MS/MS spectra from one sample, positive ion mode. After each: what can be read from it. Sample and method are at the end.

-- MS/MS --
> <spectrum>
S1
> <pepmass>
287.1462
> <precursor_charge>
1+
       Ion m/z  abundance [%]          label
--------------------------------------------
      202.0168              1
      215.1252             33 C9H20NaO4+ loss of C3H4O2
      216.1285              2
      287.1463            100    precursor
Call: Composition C12H24NaO6+; not identified further. Confidence 0.98. It comes off at 6.6 min.

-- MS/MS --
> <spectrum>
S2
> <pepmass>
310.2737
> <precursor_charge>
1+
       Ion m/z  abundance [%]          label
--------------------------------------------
       69.0697             63        C5H9+
       70.0648              7       C4H8N+
       71.0489             12       C4H7O+
       84.0801              4      C5H10N+
       86.0599             11      C4H8NO+
       88.0755             24     C4H10NO+
       98.0955              3
      100.0755             43     C5H10NO+
      104.0696              2
      106.0865              6    C4H12NO2+
      118.0862              5    C5H12NO2+
      138.1278             12      C9H16N+
      154.1226             63     C9H16NO+
      156.1383             29     C9H18NO+
      166.1590             38     C11H20N+
      172.1330             23    C9H18NO2+
      173.1414              5
      174.1489             31    C9H20NO2+
      186.1489             28   C10H20NO2+
      222.1849              7 C14H24NO+ loss of C5H12O
      224.2008             24 C14H26NO+ loss of C5H10O
      240.1958             90 C14H26NO2+ loss of C5H10
      242.2114            100 C14H28NO2+ loss of C5H8
      264.2314              4 C17H30NO+ loss of C2H6O
      292.2604              3
      310.2723             49    precursor
Call: Composition C19H36NO2+; not identified further. Confidence 0.99. It comes off at 8.6 min.

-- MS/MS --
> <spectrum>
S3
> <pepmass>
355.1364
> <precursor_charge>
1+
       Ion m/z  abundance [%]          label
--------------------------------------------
      107.0861              2
      127.0735              1
      139.0003              2
      145.1013              1
      153.0527              1
      158.0925              2
      171.0629              2   C6H12NaO4+
      175.1198              2
      197.0418              3   C7H10NaO5+
      225.0729             26   C9H14NaO5+
      269.0628             21 C10H14NaO7+ loss of C5H10O
      283.1146             59 C12H20NaO6+ loss of C3H4O2
      295.1711              1
      309.1491              1
      309.1846              2
      336.2894              2
      337.1813              2
      337.2292              2
      355.1354            100    precursor
Call: C15H24NaO8+; most likely C15H24O8 as [M+Na]+. No structure assigned. Class: Carboxylic acids and derivatives. Confidence 0.98. It comes off at 9.4 min.

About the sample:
Source given for the study: environmental samples
Mass spectrometer: Q Exactive
Preparation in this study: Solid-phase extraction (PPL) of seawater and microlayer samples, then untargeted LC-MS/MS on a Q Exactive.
Run details: setting: seaspray mesocosm; material: dissolved organic matter; extract: solid-phase extraction (PPL)
Title: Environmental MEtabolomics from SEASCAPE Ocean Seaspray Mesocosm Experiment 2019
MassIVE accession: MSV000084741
